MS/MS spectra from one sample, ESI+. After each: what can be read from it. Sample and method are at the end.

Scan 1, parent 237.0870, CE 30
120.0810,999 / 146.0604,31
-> Ion formula probably C11H13N2O4+. Estimated probability 0.78.

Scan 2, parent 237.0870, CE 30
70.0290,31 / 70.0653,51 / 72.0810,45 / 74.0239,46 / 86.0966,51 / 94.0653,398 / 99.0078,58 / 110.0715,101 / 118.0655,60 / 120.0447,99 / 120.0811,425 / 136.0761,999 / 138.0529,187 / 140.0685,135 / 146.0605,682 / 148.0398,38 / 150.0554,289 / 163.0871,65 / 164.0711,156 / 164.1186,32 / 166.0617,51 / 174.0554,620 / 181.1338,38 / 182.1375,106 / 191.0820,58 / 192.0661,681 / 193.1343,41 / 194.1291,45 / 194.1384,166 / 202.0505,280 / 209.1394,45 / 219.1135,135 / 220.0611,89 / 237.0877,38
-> [M+H]+ of C11H12N2O4. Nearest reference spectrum Formylkynurenine, NC(CC(=O)c1ccccc1NC=O)C(=O)O; the fit is partial, so an isomer is as likely. (Organooxygen compounds). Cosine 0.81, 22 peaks.

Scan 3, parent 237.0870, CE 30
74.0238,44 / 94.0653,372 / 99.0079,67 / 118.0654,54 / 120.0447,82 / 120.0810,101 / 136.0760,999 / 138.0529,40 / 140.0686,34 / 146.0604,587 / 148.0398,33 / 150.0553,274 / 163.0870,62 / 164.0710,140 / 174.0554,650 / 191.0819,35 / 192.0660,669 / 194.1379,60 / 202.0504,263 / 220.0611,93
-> Neutral losses: CH3NO (formamide (or NH3 + CO)) to 192.0660. [M+H]+ of Formylkynurenine (C11H12N2O4); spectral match. NC(CC(=O)c1ccccc1NC=O)C(=O)O. Class: Organic oxygen compounds > Organooxygen compounds.

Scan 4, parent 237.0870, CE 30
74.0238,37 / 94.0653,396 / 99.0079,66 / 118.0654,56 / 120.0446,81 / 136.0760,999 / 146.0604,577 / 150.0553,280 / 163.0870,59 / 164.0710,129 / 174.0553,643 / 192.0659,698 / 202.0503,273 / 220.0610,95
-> [M+H]+, C11H12N2O4, NC(CC(=O)c1ccccc1NC=O)C(=O)O, Formylkynurenine [level 2]. (Organooxygen compounds).

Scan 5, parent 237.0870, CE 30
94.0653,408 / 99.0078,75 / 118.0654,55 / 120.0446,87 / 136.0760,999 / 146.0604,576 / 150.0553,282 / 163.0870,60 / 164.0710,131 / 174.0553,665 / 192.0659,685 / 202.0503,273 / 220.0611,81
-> [M+H]+ of Formylkynurenine (C11H12N2O4); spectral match. NC(CC(=O)c1ccccc1NC=O)C(=O)O. Belongs to Organic oxygen compounds / Organooxygen compounds.

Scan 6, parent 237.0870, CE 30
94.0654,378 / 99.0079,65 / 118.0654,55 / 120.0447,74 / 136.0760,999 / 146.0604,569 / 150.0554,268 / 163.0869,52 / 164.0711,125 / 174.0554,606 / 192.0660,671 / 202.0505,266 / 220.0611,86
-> [M+H]+, C11H12N2O4, NC(CC(=O)c1ccccc1NC=O)C(=O)O, Formylkynurenine [level 2]. Belongs to Organooxygen compounds.

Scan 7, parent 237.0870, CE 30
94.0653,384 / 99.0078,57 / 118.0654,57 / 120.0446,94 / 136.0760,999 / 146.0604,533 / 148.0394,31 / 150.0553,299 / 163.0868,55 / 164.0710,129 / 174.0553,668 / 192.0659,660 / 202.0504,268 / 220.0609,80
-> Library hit: Formylkynurenine; C11H12N2O4; [M+H]+; NC(CC(=O)c1ccccc1NC=O)C(=O)O. Class: Organic oxygen compounds > Organooxygen compounds.

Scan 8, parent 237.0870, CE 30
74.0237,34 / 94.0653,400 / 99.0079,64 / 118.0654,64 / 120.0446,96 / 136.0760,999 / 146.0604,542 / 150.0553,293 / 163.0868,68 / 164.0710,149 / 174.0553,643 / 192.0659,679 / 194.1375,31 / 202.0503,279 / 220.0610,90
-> Main product ions: 192.0659 C10H10NO3+, 174.0553 C10H8NO2+, 136.0760 C8H10NO+. Formylkynurenine, C11H12N2O4, [M+H]+, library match (level 2). SMILES N(C=O)c1ccccc1C(=O)CC(N)C(=O)O. Compound class: Organooxygen compounds.

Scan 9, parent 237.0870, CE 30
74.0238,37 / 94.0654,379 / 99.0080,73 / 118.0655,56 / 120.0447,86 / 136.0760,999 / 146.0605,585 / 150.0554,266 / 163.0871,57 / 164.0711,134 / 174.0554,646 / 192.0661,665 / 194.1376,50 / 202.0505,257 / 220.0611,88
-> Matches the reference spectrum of Formylkynurenine. Formula C11H12N2O4, ion [M+H]+, structure NC(CC(=O)c1ccccc1NC=O)C(=O)O. Class: Organooxygen compounds.

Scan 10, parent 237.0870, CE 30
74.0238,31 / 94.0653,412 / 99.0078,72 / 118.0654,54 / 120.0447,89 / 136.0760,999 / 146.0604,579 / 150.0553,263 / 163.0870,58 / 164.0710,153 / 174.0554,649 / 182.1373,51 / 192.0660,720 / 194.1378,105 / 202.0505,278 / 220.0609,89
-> Putatively Formylkynurenine (C11H12N2O4, [M+H]+): NC(CC(=O)c1ccccc1NC=O)C(=O)O. (Organic oxygen compounds > Organooxygen compounds).

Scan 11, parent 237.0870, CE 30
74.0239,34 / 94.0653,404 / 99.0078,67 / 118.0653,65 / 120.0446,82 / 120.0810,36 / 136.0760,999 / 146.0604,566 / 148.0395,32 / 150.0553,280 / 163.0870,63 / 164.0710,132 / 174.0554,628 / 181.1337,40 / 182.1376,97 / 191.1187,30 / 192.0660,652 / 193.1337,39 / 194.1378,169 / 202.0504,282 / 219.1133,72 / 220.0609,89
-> Neutral formula C11H12N2O4 ([M+H]+); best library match Formylkynurenine, SMILES NC(CC(=O)c1ccccc1NC=O)C(=O)O. Class: Organooxygen compounds. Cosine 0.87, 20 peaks.

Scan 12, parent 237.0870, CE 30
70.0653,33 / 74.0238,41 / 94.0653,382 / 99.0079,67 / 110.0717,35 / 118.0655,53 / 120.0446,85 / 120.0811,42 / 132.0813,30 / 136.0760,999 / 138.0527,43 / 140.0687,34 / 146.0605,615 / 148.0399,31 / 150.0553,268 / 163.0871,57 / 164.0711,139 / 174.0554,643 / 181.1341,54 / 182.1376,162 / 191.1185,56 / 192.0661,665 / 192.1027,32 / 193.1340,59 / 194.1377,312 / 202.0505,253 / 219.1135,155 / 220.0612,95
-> Tentative: Formylkynurenine (C11H12N2O4, [M+H]+), NC(CC(=O)c1ccccc1NC=O)C(=O)O, or a close isomer. Belongs to Organooxygen compounds. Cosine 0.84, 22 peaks.

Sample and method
Organism: Bacteroides uniformis
MS platform: Thermo Orbitrap Exploris 480
Material: culture supernatant
Medium: tryptic soy broth
Strain: strain C9
Sample: condition: Control; chromatography: Reversed phase; CORTECS UPLC T3 (50 x 2.1mm, 1.6um); sample source: Human gut bacteria
Project: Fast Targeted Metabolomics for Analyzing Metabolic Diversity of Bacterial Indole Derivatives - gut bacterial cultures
